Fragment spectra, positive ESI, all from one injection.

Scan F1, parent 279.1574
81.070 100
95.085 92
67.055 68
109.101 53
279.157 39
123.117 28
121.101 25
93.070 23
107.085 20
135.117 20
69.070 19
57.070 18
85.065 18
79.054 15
Composition C14H24NaO4+; not identified further. This ion alone may not settle the call. Estimated probability 0.95. RT = 5.1 min.
Peaks: 279.157: C14H24NaO4+ (precursor); 135.117: C10H15+; 123.117: C9H15+; 109.101: C8H13+; 107.085: C8H11+; 95.085: C7H11+; 93.070: C7H9+; 85.065: C5H9O+; 81.070: C6H9+; 79.054: C6H7+; 69.070: C5H9+; 67.055: C5H7+; 57.070: C4H9+

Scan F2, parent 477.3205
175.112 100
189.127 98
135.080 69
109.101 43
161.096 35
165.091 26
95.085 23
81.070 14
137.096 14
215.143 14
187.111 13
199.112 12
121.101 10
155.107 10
Composition C28H45O6+; not identified further. This ion alone may not settle the call. Estimated probability 0.91. RT = 5.2 min.
Peaks: 215.143: C15H19O+; 199.112: C14H15O+; 189.127: C13H17O+; 187.111: C13H15O+; 175.112: C12H15O+; 165.091: C10H13O2+; 161.096: C11H13O+; 155.107: C9H15O2+; 137.096: C9H13O+; 135.080: C9H11O+; 109.101: C8H13+; 95.085: C7H11+; 81.070: C6H9+

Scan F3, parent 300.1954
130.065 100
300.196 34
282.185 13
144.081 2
Composition C19H26NO2+; not identified further. Estimated probability 0.99. RT = 5.2 min.
Peaks: 300.196: C19H26NO2+ (precursor); 282.185: C19H24NO+ (loss of H2O); 130.065: C9H8N+

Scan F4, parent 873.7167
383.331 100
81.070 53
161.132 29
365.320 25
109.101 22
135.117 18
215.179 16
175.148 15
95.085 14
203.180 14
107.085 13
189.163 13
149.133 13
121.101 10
Composition C54H97O8+; not identified further. Class: Steroids and steroid derivatives. Estimated probability 0.93. RT = 5.2 min.
Peaks: 383.331: C27H43O+; 365.320: C27H41+; 215.179: C16H23+; 203.180: C15H23+; 189.163: C14H21+; 175.148: C13H19+; 161.132: C12H17+; 149.133: C11H17+; 135.117: C10H15+; 109.101: C8H13+; 107.085: C8H11+; 95.085: C7H11+; 81.070: C6H9+

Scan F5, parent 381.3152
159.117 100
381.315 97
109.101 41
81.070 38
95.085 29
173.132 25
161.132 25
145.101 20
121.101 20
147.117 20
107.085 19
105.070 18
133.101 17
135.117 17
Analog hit: 7alpha-Hydroxycholesterol | CC(C)CCCC(C)C1CCC2C3C(O)C=C4CC(O)CCC4(C)C3CCC12C | [M+H-H2O]+ | delta -4.0313 | -H4. Ion formula C27H41O+. The link is tentative. RT = 5.3 min.
Peaks: 381.315: C27H41O+ (precursor); 173.132: C13H17+; 161.132: C12H17+; 159.117: C12H15+; 147.117: C11H15+; 145.101: C11H13+; 135.117: C10H15+; 133.101: C10H13+; 109.101: C8H13+; 107.085: C8H11+; 105.070: C8H9+; 95.085: C7H11+; 81.070: C6H9+

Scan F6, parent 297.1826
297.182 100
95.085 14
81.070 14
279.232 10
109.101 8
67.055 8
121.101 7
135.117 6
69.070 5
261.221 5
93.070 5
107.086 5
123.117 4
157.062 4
Composition C18H26NaO2+; not identified further. This ion alone may not settle the call. Estimated probability 0.94. RT = 5.4 min.
Peaks: 297.182: C18H26NaO2+ (precursor); 157.062: C9H10NaO+; 135.117: C10H15+; 123.117: C9H15+; 109.101: C8H13+; 107.086: C8H11+; 95.085: C7H11+; 93.070: C7H9+; 81.070: C6H9+; 69.070: C5H9+; 67.055: C5H7+

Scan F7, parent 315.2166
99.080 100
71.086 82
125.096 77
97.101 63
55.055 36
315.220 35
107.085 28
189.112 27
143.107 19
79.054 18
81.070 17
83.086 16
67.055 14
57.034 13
Tentative composition C17H31O5+. Estimated probability 0.81. RT = 5.4 min.
Peaks: 189.112: C9H17O4+; 143.107: C8H15O2+; 125.096: C8H13O+; 107.085: C8H11+; 99.080: C6H11O+; 97.101: C7H13+; 83.086: C6H11+; 81.070: C6H9+; 79.054: C6H7+; 71.086: C5H11+; 67.055: C5H7+; 57.034: C3H5O+; 55.055: C4H7+

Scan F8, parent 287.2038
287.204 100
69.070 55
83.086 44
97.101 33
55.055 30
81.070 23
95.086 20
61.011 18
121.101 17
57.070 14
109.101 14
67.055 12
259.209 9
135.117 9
Level 4: C16H31O2S+. RT = 5.4 min.
Peaks: 287.204: C16H31O2S+ (precursor); 259.209: C15H31OS+ (loss of CO); 135.117: C10H15+; 109.101: C8H13+; 97.101: C7H13+; 95.086: C7H11+; 83.086: C6H11+; 81.070: C6H9+; 69.070: C5H9+; 67.055: C5H7+; 61.011: C2H5S+; 57.070: C4H9+; 55.055: C4H7+

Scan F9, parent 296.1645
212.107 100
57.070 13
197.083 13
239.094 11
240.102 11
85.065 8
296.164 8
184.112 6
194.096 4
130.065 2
Composition C19H22NO2+; not identified further. Estimated probability 1.00. RT = 5.5 min.
Peaks: 296.164: C19H22NO2+ (precursor); 240.102: C15H14NO2+ (loss of C4H8); 239.094: C15H13NO2+•; 212.107: C14H14NO+ (loss of C5H8O); 197.083: C13H11NO+•; 184.112: C13H14N+; 85.065: C5H9O+; 57.070: C4H9+

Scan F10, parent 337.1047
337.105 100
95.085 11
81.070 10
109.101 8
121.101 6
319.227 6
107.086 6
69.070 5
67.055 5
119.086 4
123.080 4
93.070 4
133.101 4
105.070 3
C18H18NaO5+; most likely C18H18O5 as [M+Na]+. No structure assigned. Estimated probability 0.71. RT = 5.5 min.
Peaks: 337.105: C18H18NaO5+ (precursor); 133.101: C10H13+; 123.080: C8H11O+; 119.086: C9H11+; 109.101: C8H13+; 107.086: C8H11+; 105.070: C8H9+; 95.085: C7H11+; 93.070: C7H9+; 81.070: C6H9+; 69.070: C5H9+; 67.055: C5H7+

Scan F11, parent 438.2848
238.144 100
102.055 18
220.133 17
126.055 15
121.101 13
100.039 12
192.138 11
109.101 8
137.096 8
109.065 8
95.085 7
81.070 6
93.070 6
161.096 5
Tentative composition C24H40NO6+. Estimated probability 0.89. RT = 5.5 min.
Peaks: 238.144: C13H20NO3+; 220.133: C13H18NO2+; 192.138: C12H18NO+; 161.096: C11H13O+; 137.096: C9H13O+; 126.055: C6H8NO2+; 109.101: C8H13+; 109.065: C7H9O+; 102.055: C4H8NO2+; 100.039: C4H6NO2+; 95.085: C7H11+; 93.070: C7H9+; 81.070: C6H9+

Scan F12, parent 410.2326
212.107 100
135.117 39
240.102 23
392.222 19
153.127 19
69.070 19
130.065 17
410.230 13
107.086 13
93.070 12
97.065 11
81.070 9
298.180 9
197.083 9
Composition C25H32NO4+; not identified further. Estimated probability 0.97. RT = 5.6 min.
Peaks: 410.230: C25H32NO4+ (precursor); 392.222: C25H30NO3+ (loss of H2O); 298.180: C19H24NO2+; 240.102: C15H14NO2+; 212.107: C14H14NO+; 153.127: C10H17O+; 135.117: C10H15+; 130.065: C9H8N+; 107.086: C8H11+; 97.065: C6H9O+; 93.070: C7H9+; 81.070: C6H9+; 69.070: C5H9+

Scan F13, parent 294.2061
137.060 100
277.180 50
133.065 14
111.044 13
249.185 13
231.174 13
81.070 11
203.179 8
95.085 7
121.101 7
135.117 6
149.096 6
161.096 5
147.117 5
Composition C17H28NO3+; not identified further. Estimated probability 0.98. RT = 5.6 min.
Peaks: 277.180: C17H25O3+ (loss of NH3); 249.185: C16H25O2+ (loss of CH3NO); 231.174: C16H23O+ (loss of CH5NO2); 203.179: C15H23+ (loss of C2H5NO3); 161.096: C11H13O+; 149.096: C10H13O+; 147.117: C11H15+; 137.060: C8H9O2+; 135.117: C10H15+; 133.065: C9H9O+; 111.044: C6H7O2+; 95.085: C7H11+; 81.070: C6H9+

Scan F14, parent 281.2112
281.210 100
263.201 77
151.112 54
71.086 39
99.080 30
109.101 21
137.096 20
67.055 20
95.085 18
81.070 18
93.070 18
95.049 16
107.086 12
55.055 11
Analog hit: FA 18:2;O | [M+H]+ | delta -16.0313 | -CH4. That gives C17H28O3 ([M+H]+). The link is tentative. RT = 5.7 min.
Peaks: 281.210: C17H29O3+ (precursor); 263.201: C17H27O2+ (loss of H2O); 151.112: C10H15O+; 137.096: C9H13O+; 109.101: C8H13+; 107.086: C8H11+; 99.080: C6H11O+; 95.085: C7H11+; 95.049: C6H7O+; 93.070: C7H9+; 81.070: C6H9+; 71.086: C5H11+; 67.055: C5H7+; 55.055: C4H7+

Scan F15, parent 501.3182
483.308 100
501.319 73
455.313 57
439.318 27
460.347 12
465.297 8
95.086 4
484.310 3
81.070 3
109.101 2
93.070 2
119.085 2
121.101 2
C28H46NaO6+; most likely C28H46O6 as [M+Na]+. No structure assigned. Class: Steroids and steroid derivatives. Estimated probability 0.97. RT = 5.7 min.
Peaks: 501.319: C28H46NaO6+ (precursor); 483.308: C28H44NaO5+ (loss of H2O); 455.313: C27H44NaO4+ (loss of CH2O2); 439.318: C27H44NaO3+ (loss of CH2O3); 95.086: C7H11+

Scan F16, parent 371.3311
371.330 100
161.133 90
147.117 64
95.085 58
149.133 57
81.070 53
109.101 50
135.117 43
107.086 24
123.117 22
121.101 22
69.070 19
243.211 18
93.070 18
Composition C26H43O+; not identified further. Estimated probability 0.99. RT = 5.7 min.
Peaks: 371.330: C26H43O+ (precursor); 243.211: C18H27+; 161.133: C12H17+; 149.133: C11H17+; 147.117: C11H15+; 135.117: C10H15+; 123.117: C9H15+; 109.101: C8H13+; 107.086: C8H11+; 95.085: C7H11+; 93.070: C7H9+; 81.070: C6H9+; 69.070: C5H9+

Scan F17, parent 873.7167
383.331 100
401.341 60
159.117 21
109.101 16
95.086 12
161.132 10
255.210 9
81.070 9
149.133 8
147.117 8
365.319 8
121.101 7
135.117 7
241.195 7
Composition C54H97O8+; not identified further. Class: Steroids and steroid derivatives. Estimated probability 0.93. RT = 5.7 min.
Peaks: 401.341: C27H45O2+; 383.331: C27H43O+; 365.319: C27H41+; 255.210: C19H27+; 241.195: C18H25+; 161.132: C12H17+; 159.117: C12H15+; 149.133: C11H17+; 147.117: C11H15+; 135.117: C10H15+; 109.101: C8H13+; 95.086: C7H11+; 81.070: C6H9+

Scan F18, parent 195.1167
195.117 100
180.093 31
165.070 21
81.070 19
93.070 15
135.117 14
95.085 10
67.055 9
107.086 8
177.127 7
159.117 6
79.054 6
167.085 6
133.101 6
Composition C15H15+; not identified further. Estimated probability 0.97. RT = 5.7 min.
Peaks: 195.117: C15H15+ (precursor); 180.093: C14H12+•; 167.085: C13H11+ (loss of C2H4); 165.070: C13H9+ (loss of C2H6); 107.086: C8H11+ (loss of C7H4); 95.085: C7H11+; 93.070: C7H9+; 81.070: C6H9+; 79.054: C6H7+; 67.055: C5H7+

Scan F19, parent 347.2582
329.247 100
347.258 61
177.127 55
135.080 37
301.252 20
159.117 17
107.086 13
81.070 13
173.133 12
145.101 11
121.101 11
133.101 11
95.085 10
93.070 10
Level 3: related to the [M+H-H2O]+ ion of Prostaglandin A1, CCCCCC(O)C=CC1C=CC(=O)C1CCCCCCC(=O)O, with +C2H4 (+28.0313 Da). Ion formula C22H35O3+. The scaffold is a hypothesis. RT = 5.7 min.
Peaks: 347.258: C22H35O3+ (precursor); 329.247: C22H33O2+ (loss of H2O); 301.252: C21H33O+ (loss of CH2O2); 173.133: C13H17+; 159.117: C12H15+; 145.101: C11H13+; 135.080: C9H11O+; 133.101: C10H13+; 107.086: C8H11+; 95.085: C7H11+; 93.070: C7H9+; 81.070: C6H9+

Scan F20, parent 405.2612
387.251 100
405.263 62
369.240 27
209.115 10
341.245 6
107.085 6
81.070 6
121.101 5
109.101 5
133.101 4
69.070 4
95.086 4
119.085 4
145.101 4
C22H38NaO5+; most likely C22H38O5 as [M+Na]+. No structure assigned. Class: Fatty Acyls. Estimated probability 0.93. RT = 5.8 min.
Peaks: 405.263: C22H38NaO5+ (precursor); 387.251: C22H36NaO4+ (loss of H2O); 341.245: C21H34NaO2+ (loss of CH2O2 + H2O); 209.115: C10H18NaO3+; 133.101: C10H13+; 109.101: C8H13+; 107.085: C8H11+; 95.086: C7H11+; 81.070: C6H9+; 69.070: C5H9+
Possible structures for C22H38O5 [M+Na]+ (probability): CCCCCCC=CC1C(CC=CCCC(O)(O)C(=O)O)CCC1COC 7%; 15(R)-15-methyl Prostaglandin F2-alpha methyl ester, CCCCCC(C)(O)C=CC1C(O)CC(O)C1CC=CCCCC(=O)OC 4%; CCCC(C)(C)CCC=CC1CCC(=O)C1CCCCCC(O)(O)C(=O)O 4%; 16,16-dimethyl Prostaglandin E1, CCCCC(C)(C)C(O)C=CC1C(O)CC(=O)C1CCCCCCC(=O)O 3%; other 82%

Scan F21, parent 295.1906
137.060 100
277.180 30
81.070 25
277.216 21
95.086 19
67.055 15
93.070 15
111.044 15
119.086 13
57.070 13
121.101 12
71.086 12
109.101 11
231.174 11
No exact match. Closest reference: FA 18:2;O3 ([M+H-2H2O]+ 293.2111), shifted by +1.9793 (+O -CH2). Ion formula C17H27O4+. Treat the relationship as a lead only. RT = 5.8 min.
Peaks: 277.180: C17H25O3+ (loss of H2O); 231.174: C16H23O+ (loss of CH2O2 + H2O); 137.060: C8H9O2+; 119.086: C9H11+; 111.044: C6H7O2+; 109.101: C8H13+; 95.086: C7H11+; 93.070: C7H9+; 81.070: C6H9+; 67.055: C5H7+

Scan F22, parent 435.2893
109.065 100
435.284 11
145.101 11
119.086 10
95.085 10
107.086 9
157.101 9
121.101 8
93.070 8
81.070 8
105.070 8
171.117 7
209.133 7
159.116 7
Composition C29H39O3+; not identified further. Estimated probability 0.98. RT = 5.9 min.
Peaks: 209.133: C16H17+; 171.117: C13H15+; 159.116: C12H15+; 157.101: C12H13+; 145.101: C11H13+; 119.086: C9H11+; 109.065: C7H9O+; 107.086: C8H11+; 105.070: C8H9+; 95.085: C7H11+; 93.070: C7H9+; 81.070: C6H9+

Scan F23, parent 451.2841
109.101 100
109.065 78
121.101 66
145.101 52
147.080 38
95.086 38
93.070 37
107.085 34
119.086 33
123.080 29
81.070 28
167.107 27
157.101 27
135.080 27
Composition C29H39O4+; not identified further. Estimated probability 0.98. RT = 5.9 min.
Peaks: 167.107: C10H15O2+; 157.101: C12H13+; 147.080: C10H11O+; 145.101: C11H13+; 135.080: C9H11O+; 123.080: C8H11O+; 119.086: C9H11+; 109.101: C8H13+; 109.065: C7H9O+; 107.085: C8H11+; 95.086: C7H11+; 93.070: C7H9+; 81.070: C6H9+

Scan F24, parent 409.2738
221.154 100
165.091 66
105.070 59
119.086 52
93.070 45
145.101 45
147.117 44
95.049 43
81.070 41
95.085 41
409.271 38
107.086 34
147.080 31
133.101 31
Composition C27H37O3+; not identified further. Class: Prenol lipids. Estimated probability 0.99. RT = 5.9 min.
Peaks: 409.271: C27H37O3+ (precursor); 221.154: C14H21O2+; 165.091: C10H13O2+; 147.117: C11H15+; 147.080: C10H11O+; 145.101: C11H13+; 133.101: C10H13+; 119.086: C9H11+; 107.086: C8H11+; 105.070: C8H9+; 95.085: C7H11+; 95.049: C6H7O+; 93.070: C7H9+; 81.070: C6H9+

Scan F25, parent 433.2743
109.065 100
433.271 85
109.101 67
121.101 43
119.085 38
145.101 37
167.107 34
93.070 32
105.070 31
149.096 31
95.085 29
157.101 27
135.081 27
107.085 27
Tentative composition C29H37O3+. This ion alone may not settle the call. Estimated probability 0.75. RT = 5.9 min.
Peaks: 433.271: C29H37O3+ (precursor); 167.107: C10H15O2+; 157.101: C12H13+; 149.096: C10H13O+; 145.101: C11H13+; 135.081: C9H11O+; 119.085: C9H11+; 109.101: C8H13+; 109.065: C7H9O+; 107.085: C8H11+; 105.070: C8H9+; 95.085: C7H11+; 93.070: C7H9+

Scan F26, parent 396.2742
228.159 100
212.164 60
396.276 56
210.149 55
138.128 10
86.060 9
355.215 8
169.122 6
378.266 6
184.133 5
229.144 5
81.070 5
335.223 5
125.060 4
Composition C22H38NO5+; not identified further. Estimated probability 0.98. RT = 6.0 min.
Peaks: 396.276: C22H38NO5+ (precursor); 229.144: C12H21O4+; 228.159: C12H22NO3+; 212.164: C12H22NO2+; 210.149: C12H20NO2+; 184.133: C10H18NO2+; 169.122: C10H17O2+; 138.128: C9H16N+; 125.060: C7H9O2+; 86.060: C4H8NO+; 81.070: C6H9+

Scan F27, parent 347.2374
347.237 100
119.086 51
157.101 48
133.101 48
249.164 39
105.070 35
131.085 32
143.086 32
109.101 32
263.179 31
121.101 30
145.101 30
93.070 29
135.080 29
Tentative composition C25H31O+. Estimated probability 0.59. RT = 6.0 min.
Peaks: 347.237: C25H31O+ (precursor); 263.179: C20H23+ (loss of C5H8O); 249.164: C19H21+ (loss of C6H10O); 157.101: C12H13+; 145.101: C11H13+; 143.086: C11H11+; 135.080: C9H11O+; 133.101: C10H13+; 131.085: C10H11+; 119.086: C9H11+; 109.101: C8H13+; 105.070: C8H9+; 93.070: C7H9+

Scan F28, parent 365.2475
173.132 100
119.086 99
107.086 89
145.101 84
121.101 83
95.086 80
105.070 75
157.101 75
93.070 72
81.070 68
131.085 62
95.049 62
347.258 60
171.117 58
Composition C25H33O2+; not identified further. Estimated probability 1.00. RT = 6.0 min.
Peaks: 173.132: C13H17+; 171.117: C13H15+; 157.101: C12H13+; 145.101: C11H13+; 131.085: C10H11+; 119.086: C9H11+; 107.086: C8H11+; 105.070: C8H9+; 95.086: C7H11+; 95.049: C6H7O+; 93.070: C7H9+; 81.070: C6H9+

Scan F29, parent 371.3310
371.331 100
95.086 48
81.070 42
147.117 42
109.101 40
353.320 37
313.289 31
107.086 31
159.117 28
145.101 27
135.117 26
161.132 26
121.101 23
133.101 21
Composition C26H43O+; not identified further. Estimated probability 0.99. RT = 6.0 min.
Peaks: 371.331: C26H43O+ (precursor); 353.320: C26H41+ (loss of H2O); 313.289: C23H37+ (loss of C3H6O); 161.132: C12H17+; 159.117: C12H15+; 147.117: C11H15+; 145.101: C11H13+; 135.117: C10H15+; 133.101: C10H13+; 109.101: C8H13+; 107.086: C8H11+; 95.086: C7H11+; 81.070: C6H9+

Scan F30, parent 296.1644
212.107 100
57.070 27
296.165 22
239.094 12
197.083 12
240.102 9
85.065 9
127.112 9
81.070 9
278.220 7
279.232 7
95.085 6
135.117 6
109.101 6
Composition C19H22NO2+; not identified further. Estimated probability 1.00. RT = 6.3 min.
Peaks: 296.165: C19H22NO2+ (precursor); 240.102: C15H14NO2+ (loss of C4H8); 239.094: C15H13NO2+•; 212.107: C14H14NO+ (loss of C5H8O); 197.083: C13H11NO+•; 135.117: C10H15+; 127.112: C8H15O+; 109.101: C8H13+; 95.085: C7H11+; 85.065: C5H9O+; 81.070: C6H9+; 57.070: C4H9+

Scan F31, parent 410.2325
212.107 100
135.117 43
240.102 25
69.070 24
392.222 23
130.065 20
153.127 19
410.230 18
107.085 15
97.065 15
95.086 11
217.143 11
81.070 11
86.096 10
Composition C25H32NO4+; not identified further. Estimated probability 0.97. RT = 6.3 min.
Peaks: 410.230: C25H32NO4+ (precursor); 392.222: C25H30NO3+ (loss of H2O); 240.102: C15H14NO2+; 217.143: C11H21O4+; 212.107: C14H14NO+; 153.127: C10H17O+; 135.117: C10H15+; 130.065: C9H8N+; 107.085: C8H11+; 97.065: C6H9O+; 95.086: C7H11+; 86.096: C5H12N+; 81.070: C6H9+; 69.070: C5H9+

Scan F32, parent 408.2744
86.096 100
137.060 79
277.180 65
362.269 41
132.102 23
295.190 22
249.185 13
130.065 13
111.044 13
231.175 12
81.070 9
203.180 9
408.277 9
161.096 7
C23H38NO5+; most likely C23H37NO5 as [M+H]+. No structure assigned. Class: Carboxylic acids and derivatives. Estimated probability 0.90. RT = 6.3 min.
Peaks: 408.277: C23H38NO5+ (precursor); 362.269: C22H36NO3+ (loss of CH2O2); 295.190: C17H27O4+; 277.180: C17H25O3+; 249.185: C16H25O2+; 231.175: C16H23O+; 203.180: C15H23+; 161.096: C11H13O+; 137.060: C8H9O2+; 132.102: C6H14NO2+; 130.065: C9H8N+; 111.044: C6H7O2+; 86.096: C5H12N+; 81.070: C6H9+

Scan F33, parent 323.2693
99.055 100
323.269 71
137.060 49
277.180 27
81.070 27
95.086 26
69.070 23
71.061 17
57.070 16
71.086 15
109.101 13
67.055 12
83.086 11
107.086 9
Composition C19H35N2O2+; not identified further. Estimated probability 0.99. RT = 6.4 min.
Peaks: 323.269: C19H35N2O2+ (precursor); 137.060: C8H9O2+; 109.101: C8H13+; 107.086: C8H11+; 99.055: C4H7N2O+; 95.086: C7H11+; 83.086: C6H11+; 81.070: C6H9+; 71.086: C5H11+; 71.061: C3H7N2+; 69.070: C5H9+; 67.055: C5H7+; 57.070: C4H9+

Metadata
Source given for the study: environmental samples
MS platform: Q Exactive
Study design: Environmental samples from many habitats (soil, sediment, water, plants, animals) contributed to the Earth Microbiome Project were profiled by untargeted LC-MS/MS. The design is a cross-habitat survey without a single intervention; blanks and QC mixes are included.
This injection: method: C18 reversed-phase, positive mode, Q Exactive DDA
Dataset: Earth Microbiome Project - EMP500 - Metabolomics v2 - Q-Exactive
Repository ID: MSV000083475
